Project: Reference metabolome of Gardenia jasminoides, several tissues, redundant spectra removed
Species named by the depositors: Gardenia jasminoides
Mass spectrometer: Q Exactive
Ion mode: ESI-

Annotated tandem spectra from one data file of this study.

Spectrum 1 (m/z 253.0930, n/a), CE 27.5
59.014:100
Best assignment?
Ion formula C9H17O8-; adduct and structure open. Likely class: Organooxygen compounds.
Peak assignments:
  59.014 = C2H3O2-

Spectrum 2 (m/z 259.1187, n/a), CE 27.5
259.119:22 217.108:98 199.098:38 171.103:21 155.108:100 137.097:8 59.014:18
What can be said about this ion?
Ion formula C12H19O6-; adduct and structure open.
Peak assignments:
  59.014 = C2H3O2-
  137.097 = C9H13O-
  155.108 = C9H15O2-
  171.103 = C9H15O3-
  199.098 = C10H15O4-
  217.108 = C10H17O5-
  259.119 = precursor

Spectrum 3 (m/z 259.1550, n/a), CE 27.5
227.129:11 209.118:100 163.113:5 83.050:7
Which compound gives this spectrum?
Ion C13H23O5-, likely [M-H]- of C13H24O5; structure open.
Peak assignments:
  83.050 = C5H7O-
  163.113 = C11H15O-
  209.118 = C12H17O3-
  227.129 = C12H19O4-

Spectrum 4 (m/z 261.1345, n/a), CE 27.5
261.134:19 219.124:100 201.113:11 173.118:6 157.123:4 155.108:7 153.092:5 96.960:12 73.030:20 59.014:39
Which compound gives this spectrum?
Ion formula C12H21O6-; adduct and structure open.
Peak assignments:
  59.014 = C2H3O2-
  73.030 = C3H5O2-
  153.092 = C9H13O2-
  155.108 = C9H15O2-
  157.123 = C9H17O2-
  173.118 = C9H17O3-
  201.113 = C10H17O4-
  219.124 = C10H19O5-
  261.134 = precursor

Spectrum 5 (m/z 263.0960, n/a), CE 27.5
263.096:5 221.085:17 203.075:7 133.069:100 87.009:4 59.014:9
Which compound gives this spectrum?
Ion C11H19O5S-, likely [M-H]- of C11H20O5S; structure open. Likely class: Carboxylic acids and derivatives.
Peak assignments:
  59.014 = C2H3O2-
  87.009 = C3H3O3-
  133.069 = C6H13OS-
  203.075 = C9H15O3S-
  221.085 = C9H17O4S-
  263.096 = precursor

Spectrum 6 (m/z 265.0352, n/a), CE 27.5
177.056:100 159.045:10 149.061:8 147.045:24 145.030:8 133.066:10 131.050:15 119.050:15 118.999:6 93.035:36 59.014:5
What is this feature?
Ion C12H9O7-, likely [M-H]- of C12H10O7; structure open.
Peak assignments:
  59.014 = C2H3O2-
  93.035 = C6H5O-
  118.999 = C3H3O5-
  119.050 = C8H7O-
  131.050 = C9H7O-
  133.066 = C9H9O-
  145.030 = C9H5O2-
  147.045 = C9H7O2-
  149.061 = C9H9O2-
  159.045 = C10H7O2-
  177.056 = C10H9O3-
Chance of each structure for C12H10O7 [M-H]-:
  O=C(O)C(O)(C(=O)O)C(=O)C=Cc1ccc(O)cc1, p=0.10
  not listed, p=0.90

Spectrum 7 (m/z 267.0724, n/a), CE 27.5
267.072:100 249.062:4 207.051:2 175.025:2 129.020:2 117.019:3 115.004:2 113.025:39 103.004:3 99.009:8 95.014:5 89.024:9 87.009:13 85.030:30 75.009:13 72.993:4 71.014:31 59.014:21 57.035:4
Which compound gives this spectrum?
Ion C9H15O9-, likely [M-H]- of C9H16O9; structure open.
Peak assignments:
  57.035 = C3H5O-
  59.014 = C2H3O2-
  71.014 = C3H3O2-
  72.993 = C2HO3-
  75.009 = C2H3O3-
  85.030 = C4H5O2-
  87.009 = C3H3O3-
  89.024 = C3H5O3-
  95.014 = C5H3O2-
  99.009 = C4H3O3-
  103.004 = C3H3O4-
  113.025 = C5H5O3-
  115.004 = C4H3O4-
  117.019 = C4H5O4-
  129.020 = C5H5O4-
  175.025 = C6H7O6-
  207.051 = C7H11O7-
  249.062 = C9H13O8-
  267.072 = precursor
Chance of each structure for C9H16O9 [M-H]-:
  O=C(O)C1OC(OCC(O)CO)C(O)C(O)C1O (in silico), p=0.06
  O=C(O)C1OC(C(O)C(O)CO)C(O)C(O)C1O, p=0.05
  O=C(O)C1OC(OC(CO)CO)C(O)C(O)C1O (in silico), p=0.04
  not listed, p=0.85

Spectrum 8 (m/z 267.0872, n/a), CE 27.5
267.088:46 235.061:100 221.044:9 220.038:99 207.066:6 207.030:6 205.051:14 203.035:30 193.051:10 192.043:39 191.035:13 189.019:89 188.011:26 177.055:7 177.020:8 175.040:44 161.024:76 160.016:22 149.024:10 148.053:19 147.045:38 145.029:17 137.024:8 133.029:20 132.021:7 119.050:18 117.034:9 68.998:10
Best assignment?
Ion formula C13H15O6-; adduct and structure open.
Peak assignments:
  68.998 = C3HO2-
  117.034 = C8H5O-
  119.050 = C8H7O-
  133.029 = C8H5O2-
  137.024 = C7H5O3-
  145.029 = C9H5O2-
  147.045 = C9H7O2-
  148.053 = C9H8O2-•
  149.024 = C8H5O3-
  161.024 = C9H5O3-
  175.040 = C10H7O3-
  177.020 = C9H5O4-
  191.035 = C10H7O4-
  192.043 = C10H8O4-•
  193.051 = C10H9O4-
  203.035 = C11H7O4-
  205.051 = C11H9O4-
  207.030 = C10H7O5-
  207.066 = C11H11O4-
  220.038 = C11H8O5-•
  235.061 = C12H11O5-
  267.088 = precursor

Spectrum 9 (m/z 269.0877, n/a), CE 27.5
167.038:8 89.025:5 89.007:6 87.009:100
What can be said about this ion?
Tentative composition C9H17O9-.
Peak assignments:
  87.009 = C3H3O3-
  89.025 = C3H5O3-

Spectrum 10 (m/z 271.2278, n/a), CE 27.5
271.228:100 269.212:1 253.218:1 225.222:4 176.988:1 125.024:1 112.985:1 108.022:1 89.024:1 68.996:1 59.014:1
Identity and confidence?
Ion formula C16H31O3-; adduct and structure open.
Peak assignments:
  59.014 = C2H3O2-
  89.024 = C3H5O3-
  225.222 = C15H29O-
  253.218 = C16H29O2-
  271.228 = precursor

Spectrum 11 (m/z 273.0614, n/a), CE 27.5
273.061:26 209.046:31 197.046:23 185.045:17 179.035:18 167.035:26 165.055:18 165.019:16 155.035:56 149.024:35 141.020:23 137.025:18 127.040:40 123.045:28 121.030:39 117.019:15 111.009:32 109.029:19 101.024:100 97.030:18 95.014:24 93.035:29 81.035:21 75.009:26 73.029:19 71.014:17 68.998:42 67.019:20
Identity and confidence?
Ion formula C11H13O8-; adduct and structure open.
Peak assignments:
  67.019 = C4H3O-
  68.998 = C3HO2-
  71.014 = C3H3O2-
  73.029 = C3H5O2-
  75.009 = C2H3O3-
  81.035 = C5H5O-
  93.035 = C6H5O-
  95.014 = C5H3O2-
  97.030 = C5H5O2-
  101.024 = C4H5O3-
  109.029 = C6H5O2-
  111.009 = C5H3O3-
  117.019 = C4H5O4-
  121.030 = C7H5O2-
  123.045 = C7H7O2-
  127.040 = C6H7O3-
  137.025 = C7H5O3-
  141.020 = C6H5O4-
  149.024 = C8H5O3-
  155.035 = C7H7O4-
  165.019 = C8H5O4-
  165.055 = C9H9O3-
  167.035 = C8H7O4-
  179.035 = C9H7O4-
  197.046 = C9H9O5-
  209.046 = C10H9O5-
  273.061 = precursor

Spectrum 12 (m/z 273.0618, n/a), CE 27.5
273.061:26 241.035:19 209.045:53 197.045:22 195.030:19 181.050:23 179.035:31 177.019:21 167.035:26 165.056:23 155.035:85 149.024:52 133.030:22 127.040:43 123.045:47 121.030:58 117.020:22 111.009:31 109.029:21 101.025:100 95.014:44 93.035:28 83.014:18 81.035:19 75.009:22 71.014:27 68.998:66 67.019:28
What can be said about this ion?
Ion formula C11H13O8-; adduct and structure open.
Peak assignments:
  67.019 = C4H3O-
  68.998 = C3HO2-
  71.014 = C3H3O2-
  75.009 = C2H3O3-
  81.035 = C5H5O-
  83.014 = C4H3O2-
  93.035 = C6H5O-
  95.014 = C5H3O2-
  101.025 = C4H5O3-
  109.029 = C6H5O2-
  111.009 = C5H3O3-
  117.020 = C4H5O4-
  121.030 = C7H5O2-
  123.045 = C7H7O2-
  127.040 = C6H7O3-
  133.030 = C8H5O2-
  149.024 = C8H5O3-
  155.035 = C7H7O4-
  165.056 = C9H9O3-
  167.035 = C8H7O4-
  177.019 = C9H5O4-
  179.035 = C9H7O4-
  181.050 = C9H9O4-
  195.030 = C9H7O5-
  197.045 = C9H9O5-
  209.045 = C10H9O5-
  241.035 = C10H9O7-
  273.061 = precursor

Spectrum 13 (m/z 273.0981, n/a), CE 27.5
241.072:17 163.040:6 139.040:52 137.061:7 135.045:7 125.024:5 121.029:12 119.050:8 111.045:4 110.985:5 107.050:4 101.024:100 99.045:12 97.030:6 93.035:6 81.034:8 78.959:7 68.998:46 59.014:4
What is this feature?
Ion C12H17O7-, likely [M-H]- of C12H18O7; structure open. Likely class: Prenol lipids.
Peak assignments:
  59.014 = C2H3O2-
  68.998 = C3HO2-
  81.034 = C5H5O-
  93.035 = C6H5O-
  97.030 = C5H5O2-
  99.045 = C5H7O2-
  101.024 = C4H5O3-
  107.050 = C7H7O-
  111.045 = C6H7O2-
  119.050 = C8H7O-
  121.029 = C7H5O2-
  125.024 = C6H5O3-
  135.045 = C8H7O2-
  137.061 = C8H9O2-
  139.040 = C7H7O3-
  163.040 = C9H7O3-
  241.072 = C11H13O6-
Chance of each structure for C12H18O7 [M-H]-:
  COC(=O)C1=COC(OC)C2C1C(O)C(O)C2(C)O, p=0.21
  COC(=O)C1C(OC)OC(O)C2C(C)OC(=O)CC12, p=0.03
  not listed, p=0.76

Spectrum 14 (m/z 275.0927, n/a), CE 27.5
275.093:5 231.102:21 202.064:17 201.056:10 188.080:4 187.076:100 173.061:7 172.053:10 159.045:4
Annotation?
Ion formula C15H15O5-; adduct and structure open.
Peak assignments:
  159.045 = C10H7O2-
  173.061 = C11H9O2-
  187.076 = C12H11O2-
  201.056 = C12H9O3-
  202.064 = C12H10O3-•
  231.102 = C14H15O3-
  275.093 = precursor

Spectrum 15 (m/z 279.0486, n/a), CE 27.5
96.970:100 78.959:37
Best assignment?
Tentative composition C6H16O10P-.
Peak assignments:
  78.959 = O3P-
  96.970 = H2O4P-

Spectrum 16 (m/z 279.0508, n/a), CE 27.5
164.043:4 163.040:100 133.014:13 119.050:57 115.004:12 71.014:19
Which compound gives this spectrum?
Ion C13H11O7-, likely [M-H]- of C13H12O7; structure open. Likely class: Cinnamic acids and derivatives.
Peak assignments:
  71.014 = C3H3O2-
  115.004 = C4H3O4-
  119.050 = C8H7O-
  133.014 = C4H5O5-
  163.040 = C9H7O3-
Chance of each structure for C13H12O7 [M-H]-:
  2-(p-coumaroyl)malic acid, O=C(O)CC(OC(=O)C=Cc1ccc(O)cc1)C(=O)O, p=0.45
  not listed, p=0.55

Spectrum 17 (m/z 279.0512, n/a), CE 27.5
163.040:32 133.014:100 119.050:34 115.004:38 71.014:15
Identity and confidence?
Ion formula C13H11O7-; adduct and structure open. Likely class: Cinnamic acids and derivatives.
Peak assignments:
  71.014 = C3H3O2-
  115.004 = C4H3O4-
  119.050 = C8H7O-
  133.014 = C4H5O5-
  163.040 = C9H7O3-

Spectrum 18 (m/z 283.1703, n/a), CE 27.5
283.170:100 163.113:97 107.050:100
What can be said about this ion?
Ion C19H23O2-, likely [M-H]- of C19H24O2; structure open. Likely class: Benzene and substituted derivatives.
Peak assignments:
  107.050 = C7H7O-
  163.113 = C11H15O-
  283.170 = precursor
Chance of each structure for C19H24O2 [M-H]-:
  Cc1ccc(O)c(Cc2cc(C)cc(C(C)(C)C)c2O)c1, p=0.39
  3-butyl-2-[(2-hydroxy-5-methylphenyl)methyl]-4-methylphenol, CCCCc1c(C)ccc(O)c1Cc1cc(C)ccc1O, p=0.03
  not listed, p=0.58

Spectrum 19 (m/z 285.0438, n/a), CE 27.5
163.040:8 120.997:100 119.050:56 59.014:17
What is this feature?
Ion C12H13O6S-, likely [M-H]- of C12H14O6S; structure open.
Peak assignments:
  59.014 = C2H3O2-
  119.050 = C8H7O-
  120.997 = C3H5O3S-
  163.040 = C9H7O3-

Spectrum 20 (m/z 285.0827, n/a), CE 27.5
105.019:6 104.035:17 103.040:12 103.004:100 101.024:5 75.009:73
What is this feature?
Ion C9H17O10-, likely [M-H]- of C9H18O10; structure open.
Peak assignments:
  75.009 = C2H3O3-
  101.024 = C4H5O3-
  103.004 = C3H3O4-
  103.040 = C4H7O3-
  105.019 = C3H5O4-

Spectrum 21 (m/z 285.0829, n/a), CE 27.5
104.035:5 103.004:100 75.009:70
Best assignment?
Ion C9H17O10-, likely [M-H]- of C9H18O10; structure open.
Peak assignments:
  75.009 = C2H3O3-
  103.004 = C3H3O4-

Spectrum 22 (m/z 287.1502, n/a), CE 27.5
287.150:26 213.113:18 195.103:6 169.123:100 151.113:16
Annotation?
Ion formula C14H23O6-; adduct and structure open.
Peak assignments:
  151.113 = C10H15O-
  169.123 = C10H17O2-
  195.103 = C11H15O3-
  213.113 = C11H17O4-
  287.150 = precursor
